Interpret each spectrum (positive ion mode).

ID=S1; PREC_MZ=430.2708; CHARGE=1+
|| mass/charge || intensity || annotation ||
|| 70.0649 || 4 || C4H8N+ ||
|| 124.1120 || 100 || C8H14N+ ||
|| 140.1434 || 16 || C9H18N+ ||
|| 237.1969 || 23 || C14H25N2O+ ||
|| 265.1910 || 3 ||  ||
|| 283.2030 || 4 ||  ||
|| 333.2187 || 7 || C19H29N2O3+ (C5H7NO lost) ||
|| 430.2736 || 7 || C24H36N3O4+ precursor ||
Result: Ion formula C24H36N3O4+; adduct and structure open. tR 397 s.

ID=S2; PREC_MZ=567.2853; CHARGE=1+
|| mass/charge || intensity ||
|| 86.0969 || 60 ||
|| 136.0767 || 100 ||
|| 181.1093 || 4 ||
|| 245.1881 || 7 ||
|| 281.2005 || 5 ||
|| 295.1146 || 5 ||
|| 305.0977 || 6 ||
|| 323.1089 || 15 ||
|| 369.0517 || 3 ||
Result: No confident match or formula. tR 399 s.

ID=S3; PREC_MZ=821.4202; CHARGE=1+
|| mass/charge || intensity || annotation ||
|| 155.0811 || 24 || C7H11N2O2+ ||
|| 167.0814 || 17 || C8H11N2O2+ ||
|| 183.1490 || 42 || C10H19N2O+ ||
|| 185.0919 || 33 || C8H13N2O3+ ||
|| 195.0761 || 19 || C9H11N2O3+ ||
|| 213.0871 || 19 || C9H13N2O4+ ||
|| 252.1345 || 14 || C12H18N3O3+ ||
|| 337.2234 || 50 ||  ||
|| 365.2186 || 21 ||  ||
|| 429.2140 || 57 ||  ||
|| 457.2092 || 31 ||  ||
|| 577.2997 || 22 ||  ||
|| 793.4235 || 50 || C40H57N8O9+ (CO lost) ||
|| 821.4186 || 100 || C41H57N8O10+ precursor ||
Result: C41H57N8O10+; most likely C41H56N8O10 as [M+H]+. No structure assigned. tR 400 s.

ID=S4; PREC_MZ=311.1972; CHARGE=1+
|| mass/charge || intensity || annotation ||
|| 67.0542 || 4 || C5H7+ ||
|| 69.0335 || 5 || C4H5O+ ||
|| 70.0652 || 3 ||  ||
|| 86.0599 || 100 || C4H8NO+ ||
|| 86.0965 || 4 || C5H12N+ ||
|| 96.0804 || 5 || C6H10N+ ||
|| 97.1015 || 7 || C7H13+ ||
|| 123.0917 || 42 || C7H11N2+ ||
|| 125.0959 || 7 ||  ||
|| 130.0504 || 6 || C5H8NO3+ ||
|| 151.0867 || 4 ||  ||
|| 169.0976 || 68 || C8H13N2O2+ ||
|| 196.9395 || 3 ||  ||
|| 210.1494 || 17 || C12H20NO2+ ||
Result: Tentative composition C16H27N2O4+. Class: Carboxylic acids and derivatives. tR 401 s.

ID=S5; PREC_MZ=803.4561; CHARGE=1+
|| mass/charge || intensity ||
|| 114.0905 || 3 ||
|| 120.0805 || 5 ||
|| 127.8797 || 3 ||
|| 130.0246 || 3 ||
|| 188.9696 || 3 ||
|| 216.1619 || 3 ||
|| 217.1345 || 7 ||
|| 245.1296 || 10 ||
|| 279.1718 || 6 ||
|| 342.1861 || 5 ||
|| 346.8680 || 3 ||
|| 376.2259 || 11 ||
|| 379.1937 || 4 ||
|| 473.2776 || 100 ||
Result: No annotation. tR 402 s.

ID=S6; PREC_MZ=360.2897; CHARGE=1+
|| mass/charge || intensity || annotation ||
|| 81.0705 || 3 ||  ||
|| 91.0548 || 100 || C7H7+ ||
|| 95.0877 || 3 ||  ||
|| 109.1016 || 4 ||  ||
|| 225.1866 || 4 ||  ||
|| 268.2301 || 30 ||  ||
|| 360.2938 || 37 || C23H38NO2+ precursor ||
Result: Ion formula C23H38NO2+; adduct and structure open. tR 404 s.

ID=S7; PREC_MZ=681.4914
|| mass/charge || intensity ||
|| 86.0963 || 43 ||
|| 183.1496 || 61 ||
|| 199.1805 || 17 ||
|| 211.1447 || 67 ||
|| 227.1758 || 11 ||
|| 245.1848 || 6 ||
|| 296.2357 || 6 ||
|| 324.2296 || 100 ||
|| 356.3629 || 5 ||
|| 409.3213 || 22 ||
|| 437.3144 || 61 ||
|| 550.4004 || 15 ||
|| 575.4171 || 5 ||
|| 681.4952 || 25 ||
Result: No annotation. tR 404 s.

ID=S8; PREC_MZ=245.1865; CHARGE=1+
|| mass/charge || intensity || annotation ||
|| 66.0711 || 2 ||  ||
|| 70.0650 || 74 || C4H8N+ ||
|| 86.0963 || 100 || C5H12N+ ||
|| 98.0600 || 17 || C5H8NO+ ||
|| 120.0808 || 55 || C8H10N+ ||
|| 125.0705 || 2 ||  ||
|| 131.9743 || 3 ||  ||
|| 154.0739 || 15 ||  ||
|| 160.9023 || 2 ||  ||
Result: C12H25N2O3+; most likely C12H24N2O3 as [M+H]+. No structure assigned. tR 408 s.
Ranked candidates for C12H24N2O3 [M+H]+: 0.08 Isoleucylisoleucine, CCC(C)C(N)C(=O)NC(C(=O)O)C(C)CC; 0.06 H-Leu-Ile-OH, CCC(C)C(NC(=O)C(N)CC(C)C)C(=O)O; 0.05 Leucylleucine, CC(C)CC(N)C(=O)NC(CC(C)C)C(=O)O; 0.04 H-Ile-Leu-OH, CCC(C)C(N)C(=O)NC(CC(C)C)C(=O)O; 0.77 not listed

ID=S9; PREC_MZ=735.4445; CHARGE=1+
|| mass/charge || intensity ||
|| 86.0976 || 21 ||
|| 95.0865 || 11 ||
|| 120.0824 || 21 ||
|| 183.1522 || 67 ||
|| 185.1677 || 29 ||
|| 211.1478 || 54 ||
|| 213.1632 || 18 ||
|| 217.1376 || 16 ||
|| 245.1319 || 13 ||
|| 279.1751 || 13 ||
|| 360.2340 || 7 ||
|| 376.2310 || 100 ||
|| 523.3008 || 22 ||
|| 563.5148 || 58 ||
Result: Unknown. tR 409 s.

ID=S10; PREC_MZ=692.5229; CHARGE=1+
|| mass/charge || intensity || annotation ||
|| 81.0695 || 11 || C6H9+ ||
|| 83.0851 || 6 || C6H11+ ||
|| 86.0600 || 7 || C4H8NO+ ||
|| 95.0852 || 15 || C7H11+ ||
|| 109.1010 || 7 || C8H13+ ||
|| 182.0494 || 20 ||  ||
|| 194.0493 || 14 ||  ||
|| 250.1117 || 37 ||  ||
|| 251.1147 || 21 || C13H17NO4+• ||
|| 282.2786 || 7 || C18H36NO+ ||
|| 311.1968 || 13 || C14H32O5P+ ||
|| 312.2010 || 9 ||  ||
|| 313.2729 || 7 || C19H37O3+ ||
|| 551.5035 || 100 || C35H67O4+ ||
Result: Lipid: PE 32:0 (C37H74NO8P, [M+H]+). Only the total of carbons and double bonds is known. tR 411 s.

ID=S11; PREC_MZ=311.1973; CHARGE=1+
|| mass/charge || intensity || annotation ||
|| 69.0333 || 4 || C4H5O+ ||
|| 79.0541 || 3 ||  ||
|| 83.0853 || 3 ||  ||
|| 86.0598 || 100 || C4H8NO+ ||
|| 96.0806 || 8 || C6H10N+ ||
|| 97.1010 || 7 || C7H13+ ||
|| 123.0916 || 38 || C7H11N2+ ||
|| 124.0755 || 7 || C7H10NO+ ||
|| 125.0960 || 8 ||  ||
|| 130.0497 || 6 || C5H8NO3+ ||
|| 152.0707 || 11 || C8H10NO2+ ||
|| 169.0974 || 46 || C8H13N2O2+ ||
|| 208.1339 || 3 ||  ||
|| 210.1494 || 23 || C12H20NO2+ ||
Result: Tentative composition C16H27N2O4+. Class: Carboxylic acids and derivatives. tR 414 s.

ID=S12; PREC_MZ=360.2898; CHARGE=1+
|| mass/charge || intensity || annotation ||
|| 91.0541 || 100 || C7H7+ ||
|| 136.1118 || 3 ||  ||
|| 268.2282 || 33 || C16H30NO2+ (C7H8 lost) ||
|| 360.2909 || 35 || C23H38NO2+ precursor ||
Result: Ion formula C23H38NO2+; adduct and structure open. Class: Benzene and substituted derivatives. tR 419 s.

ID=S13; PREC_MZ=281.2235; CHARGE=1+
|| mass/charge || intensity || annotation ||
|| 69.0699 || 10 || C5H9+ ||
|| 84.0807 || 86 || C5H10N+ ||
|| 86.0963 || 66 || C5H12N+ ||
|| 124.0758 || 41 || C7H10NO+ ||
|| 128.1069 || 11 || C7H14NO+ ||
|| 138.1278 || 18 || C9H16N+ ||
|| 154.1229 || 23 || C9H16NO+ ||
|| 156.1386 || 6 || C9H18NO+ ||
|| 166.1230 || 100 || C10H16NO+ ||
|| 222.1861 || 71 || C14H24NO+ (C2H5NO lost) ||
|| 225.1604 || 12 || C12H21N2O2+ (C4H8 lost) ||
|| 239.2127 || 28 || C14H27N2O+ (C2H2O lost) ||
|| 253.2271 || 6 || C15H29N2O+ (CO lost) ||
|| 281.2235 || 17 || C16H29N2O2+ precursor ||
Result: Ion formula C16H29N2O2+; adduct and structure open. tR 421 s.

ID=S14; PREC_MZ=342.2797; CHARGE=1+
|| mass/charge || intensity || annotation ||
|| 91.0541 || 100 || C7H7+ ||
|| 250.2172 || 46 || C16H28NO+ (C7H8 lost) ||
|| 342.2804 || 49 || C23H36NO+ precursor ||
Result: Ion formula C23H36NO+; adduct and structure open. tR 421 s.

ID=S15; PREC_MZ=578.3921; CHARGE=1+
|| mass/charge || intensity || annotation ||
|| 116.0707 || 35 || C5H10NO2+ ||
|| 126.1278 || 37 || C8H16N+ ||
|| 140.1435 || 32 || C9H18N+ ||
|| 169.1338 || 100 || C9H17N2O+ ||
|| 197.1288 || 76 || C10H17N2O2+ ||
|| 215.1399 || 4 ||  ||
|| 239.2124 || 96 || C14H27N2O+ ||
|| 267.2074 || 86 || C15H27N2O2+ ||
|| 267.2400 || 4 ||  ||
|| 312.1928 || 53 || C15H26N3O4+ ||
|| 364.2595 || 15 || C20H34N3O3+ ||
|| 435.3328 || 5 || C24H43N4O3+ ||
|| 463.3289 || 14 || C25H43N4O4+ ||
Result: C30H52N5O6+; most likely C30H51N5O6 as [M+H]+. No structure assigned. Class: Polypeptides. tR 422 s.

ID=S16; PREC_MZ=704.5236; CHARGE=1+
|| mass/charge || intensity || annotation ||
|| 81.0710 || 10 ||  ||
|| 83.0867 || 6 ||  ||
|| 95.0869 || 14 ||  ||
|| 97.1026 || 3 ||  ||
|| 109.1028 || 7 ||  ||
|| 121.1031 || 3 ||  ||
|| 123.1189 || 3 ||  ||
|| 135.1189 || 4 ||  ||
|| 252.1539 || 3 ||  ||
|| 294.2856 || 5 ||  ||
|| 313.2803 || 3 ||  ||
|| 325.2799 || 3 ||  ||
|| 563.4072 || 3 ||  ||
|| 563.5150 || 100 || C33H72O4P+ ||
Result: Ion formula C38H75NO8P+; adduct and structure open. Class: Glycerophospholipids. tR 422 s.

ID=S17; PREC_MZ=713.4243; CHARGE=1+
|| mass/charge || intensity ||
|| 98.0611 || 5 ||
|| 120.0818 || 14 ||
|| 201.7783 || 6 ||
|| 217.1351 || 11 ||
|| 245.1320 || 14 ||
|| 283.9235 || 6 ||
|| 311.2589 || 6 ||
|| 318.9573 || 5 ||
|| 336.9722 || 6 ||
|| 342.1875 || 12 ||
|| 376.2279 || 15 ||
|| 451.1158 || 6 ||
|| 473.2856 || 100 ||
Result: Unknown. tR 427 s.

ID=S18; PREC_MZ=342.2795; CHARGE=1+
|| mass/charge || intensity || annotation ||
|| 91.0541 || 100 || C7H7+ ||
|| 108.9791 || 2 ||  ||
|| 114.1278 || 4 ||  ||
|| 207.1750 || 4 ||  ||
|| 250.2174 || 42 || C16H28NO+ (C7H8 lost) ||
|| 342.2804 || 46 || C23H36NO+ precursor ||
Result: Ion formula C23H36NO+; adduct and structure open. tR 431 s.

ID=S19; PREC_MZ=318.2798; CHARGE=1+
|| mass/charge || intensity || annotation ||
|| 58.0650 || 42 || C3H8N+ ||
|| 91.0541 || 100 || C7H7+ ||
|| 98.0601 || 2 ||  ||
|| 226.2171 || 30 || C14H28NO+ (C7H8 lost) ||
|| 318.2802 || 25 || C21H36NO+ precursor ||
Result: Ion formula C21H36NO+; adduct and structure open. Class: Benzene and substituted derivatives. tR 434 s.

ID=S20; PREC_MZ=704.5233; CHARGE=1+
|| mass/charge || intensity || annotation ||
|| 81.0709 || 11 ||  ||
|| 83.0867 || 6 ||  ||
|| 93.0712 || 2 ||  ||
|| 95.0868 || 14 ||  ||
|| 97.1025 || 4 ||  ||
|| 109.1028 || 8 ||  ||
|| 121.1031 || 5 ||  ||
|| 123.1186 || 3 ||  ||
|| 135.1189 || 4 ||  ||
|| 294.2845 || 5 ||  ||
|| 313.2799 || 3 ||  ||
|| 325.2801 || 3 ||  ||
|| 563.3597 || 3 ||  ||
|| 563.5145 || 100 || C33H72O4P+ ||
Result: Ion formula C38H75NO8P+; adduct and structure open. Class: Glycerophospholipids. tR 436 s.

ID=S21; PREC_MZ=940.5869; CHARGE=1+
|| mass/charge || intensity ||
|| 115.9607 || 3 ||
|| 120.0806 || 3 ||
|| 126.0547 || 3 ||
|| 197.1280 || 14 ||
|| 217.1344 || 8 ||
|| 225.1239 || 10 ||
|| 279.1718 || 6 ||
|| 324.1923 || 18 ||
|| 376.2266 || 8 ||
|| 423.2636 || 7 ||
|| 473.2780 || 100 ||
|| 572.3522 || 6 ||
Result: No confident match or formula. tR 440 s.

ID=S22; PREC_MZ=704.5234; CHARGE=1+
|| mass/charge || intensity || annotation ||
|| 81.0710 || 11 ||  ||
|| 83.0867 || 6 ||  ||
|| 95.0869 || 14 ||  ||
|| 97.1026 || 5 ||  ||
|| 109.1028 || 6 ||  ||
|| 121.1030 || 4 ||  ||
|| 123.1188 || 3 ||  ||
|| 135.1189 || 4 ||  ||
|| 149.1347 || 2 ||  ||
|| 239.2416 || 2 ||  ||
|| 294.2846 || 5 ||  ||
|| 313.2799 || 3 ||  ||
|| 563.3594 || 3 ||  ||
|| 563.5145 || 100 || C33H72O4P+ ||
Result: Ion formula C38H75NO8P+; adduct and structure open. tR 440 s.

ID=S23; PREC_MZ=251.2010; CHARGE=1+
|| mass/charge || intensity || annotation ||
|| 55.0542 || 19 || C4H7+ ||
|| 57.0698 || 100 || C4H9+ ||
|| 67.0541 || 38 || C5H7+ ||
|| 69.0698 || 16 || C5H9+ ||
|| 79.0541 || 35 || C6H7+ ||
|| 81.0697 || 30 || C6H9+ ||
|| 85.1010 || 13 || C6H13+ ||
|| 91.0543 || 12 || C7H7+ ||
|| 93.0698 || 42 || C7H9+ ||
|| 95.0855 || 29 || C7H11+ ||
|| 105.0700 || 18 || C8H9+ ||
|| 107.0854 || 28 || C8H11+ ||
|| 109.1011 || 16 || C8H13+ ||
|| 121.1012 || 32 || C9H13+ ||
Result: C16H27O2+; most likely C16H26O2 as [M+H]+. No structure assigned. tR 441 s.

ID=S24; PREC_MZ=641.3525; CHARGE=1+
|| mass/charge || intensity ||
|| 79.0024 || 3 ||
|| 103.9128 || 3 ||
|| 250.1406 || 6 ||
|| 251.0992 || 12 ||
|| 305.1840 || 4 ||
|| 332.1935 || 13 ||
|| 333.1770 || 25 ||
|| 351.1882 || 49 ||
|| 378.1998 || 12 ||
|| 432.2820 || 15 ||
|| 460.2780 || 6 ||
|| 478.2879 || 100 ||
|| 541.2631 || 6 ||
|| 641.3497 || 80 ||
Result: Unassigned. tR 442 s.

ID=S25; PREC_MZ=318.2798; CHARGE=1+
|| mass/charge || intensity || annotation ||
|| 58.0651 || 45 || C3H8N+ ||
|| 74.0597 || 5 || C3H8NO+ ||
|| 91.0541 || 100 || C7H7+ ||
|| 98.0599 || 6 || C5H8NO+ ||
|| 130.0496 || 3 ||  ||
|| 145.1010 || 3 ||  ||
|| 155.9506 || 3 ||  ||
|| 178.8250 || 3 ||  ||
|| 226.2173 || 32 || C14H28NO+ (C7H8 lost) ||
|| 318.2804 || 25 || C21H36NO+ precursor ||
Result: Ion formula C21H36NO+; adduct and structure open. tR 444 s.

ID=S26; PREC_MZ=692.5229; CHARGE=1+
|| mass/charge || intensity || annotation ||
|| 81.0695 || 12 || C6H9+ ||
|| 83.0853 || 7 || C6H11+ ||
|| 85.1008 || 5 || C6H13+ ||
|| 95.0851 || 15 || C7H11+ ||
|| 97.1008 || 5 || C7H13+ ||
|| 109.1007 || 7 || C8H13+ ||
|| 123.1171 || 3 ||  ||
|| 239.2372 || 4 ||  ||
|| 282.2790 || 5 || C18H36NO+ ||
|| 551.5029 || 100 || C35H67O4+ ||
Result: PE 32:0, C37H74NO8P, [M+H]+; phosphatidylethanolamine by its class-specific fragments. tR 445 s.

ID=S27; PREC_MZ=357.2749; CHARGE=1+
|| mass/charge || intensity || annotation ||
|| 70.0650 || 51 || C4H8N+ ||
|| 71.0493 || 3 ||  ||
|| 86.0962 || 4 ||  ||
|| 95.0853 || 3 ||  ||
|| 97.0758 || 3 ||  ||
|| 113.0712 || 3 ||  ||
|| 115.0865 || 100 || C5H11N2O+ ||
|| 116.0705 || 15 || C5H10NO2+ ||
|| 121.9227 || 2 ||  ||
|| 128.1070 || 3 ||  ||
|| 133.0977 || 2 ||  ||
|| 141.0659 || 4 ||  ||
|| 141.1668 || 2 ||  ||
|| 145.1346 || 4 ||  ||
Result: C19H37N2O4+; most likely C19H36N2O4 as [M+H]+. No structure assigned. Class: Carboxylic acids and derivatives. tR 445 s.

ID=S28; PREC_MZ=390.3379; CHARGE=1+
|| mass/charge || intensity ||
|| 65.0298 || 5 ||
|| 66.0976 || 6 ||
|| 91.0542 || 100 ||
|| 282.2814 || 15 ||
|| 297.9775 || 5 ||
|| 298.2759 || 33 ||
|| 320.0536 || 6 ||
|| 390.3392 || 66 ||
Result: No annotation. tR 446 s.

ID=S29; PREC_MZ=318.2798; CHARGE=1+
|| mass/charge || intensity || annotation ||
|| 58.0651 || 39 || C3H8N+ ||
|| 79.9658 || 5 ||  ||
|| 91.0541 || 100 || C7H7+ ||
|| 98.0595 || 8 || C5H8NO+ ||
|| 226.2167 || 29 || C14H28NO+ (C7H8 lost) ||
|| 318.2808 || 24 || C21H36NO+ precursor ||
Result: Ion formula C21H36NO+; adduct and structure open. tR 450 s.

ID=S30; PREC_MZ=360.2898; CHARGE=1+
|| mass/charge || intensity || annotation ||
|| 91.0541 || 100 || C7H7+ ||
|| 95.0855 || 4 || C7H11+ ||
|| 109.1011 || 6 || C8H13+ ||
|| 119.0852 || 3 ||  ||
|| 137.0959 || 3 ||  ||
|| 155.1064 || 5 || C9H15O2+ ||
|| 200.7667 || 2 ||  ||
|| 225.1846 || 4 ||  ||
|| 268.2282 || 30 || C16H30NO2+ (C7H8 lost) ||
|| 360.2913 || 40 || C23H38NO2+ precursor ||
Result: Ion formula C23H38NO2+; adduct and structure open. Class: Benzene and substituted derivatives. tR 452 s.

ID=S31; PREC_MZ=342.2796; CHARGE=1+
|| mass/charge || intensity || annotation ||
|| 74.0598 || 2 ||  ||
|| 81.0695 || 5 || C6H9+ ||
|| 84.0805 || 4 ||  ||
|| 91.0539 || 51 || C7H7+ ||
|| 95.0853 || 2 ||  ||
|| 105.0697 || 3 ||  ||
|| 107.0851 || 3 ||  ||
|| 123.1165 || 13 || C9H15+ ||
|| 147.1167 || 4 ||  ||
|| 207.1745 || 100 || C14H23O+ ||
|| 207.1972 || 3 ||  ||
|| 250.2166 || 22 || C16H28NO+ (C7H8 lost) ||
|| 342.2798 || 33 || C23H36NO+ precursor ||
Result: Ion formula C23H36NO+; adduct and structure open. tR 454 s.

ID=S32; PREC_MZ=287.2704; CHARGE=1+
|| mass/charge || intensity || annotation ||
|| 58.0649 || 13 || C3H8N+ ||
|| 59.0489 || 11 || C3H7O+ ||
|| 70.0648 || 22 || C4H8N+ ||
|| 72.0806 || 8 || C4H10N+ ||
|| 83.0853 || 6 || C6H11+ ||
|| 88.0753 || 6 || C4H10NO+ ||
|| 98.0597 || 22 || C5H8NO+ ||
|| 112.0759 || 5 || C6H10NO+ ||
|| 212.2012 || 5 || C13H26NO+ (C3H9NO lost) ||
|| 238.2171 || 16 || C15H28NO+ (CH7NO lost) ||
|| 240.2327 || 12 || C15H30NO+ (CH5NO lost) ||
|| 256.2273 || 100 || C15H30NO2+ (CH5N lost) ||
|| 270.2433 || 9 || C16H32NO2+ (NH3 lost) ||
|| 287.2702 || 17 || C16H35N2O2+ precursor ||
Result: C16H35N2O2+; most likely C16H34N2O2 as [M+H]+. No structure assigned. tR 454 s.

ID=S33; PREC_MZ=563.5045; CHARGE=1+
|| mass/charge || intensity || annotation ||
|| 79.0543 || 14 || C6H7+ ||
|| 81.0699 || 70 || C6H9+ ||
|| 83.0856 || 38 || C6H11+ ||
|| 85.1012 || 12 || C6H13+ ||
|| 93.0699 || 16 || C7H9+ ||
|| 95.0856 || 88 || C7H11+ ||
|| 97.1011 || 32 || C7H13+ ||
|| 107.0858 || 15 || C8H11+ ||
|| 109.1013 || 44 || C8H13+ ||
|| 121.1013 || 17 || C9H13+ ||
|| 135.1174 || 15 || C10H15+ ||
|| 149.1331 || 15 || C11H17+ ||
|| 251.2383 || 20 ||  ||
|| 563.5067 || 100 || C36H67O4+ precursor ||
Result: Ion formula C36H67O4+; adduct and structure open. Class: Glycerolipids. tR 458 s.

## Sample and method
Organism or sample type: Burkholderia
Instrument: Orbitrap ID-X
Method: Orbitrap ID-X LC-MS/MS
Medium: M20
Extract: butanol
Dataset: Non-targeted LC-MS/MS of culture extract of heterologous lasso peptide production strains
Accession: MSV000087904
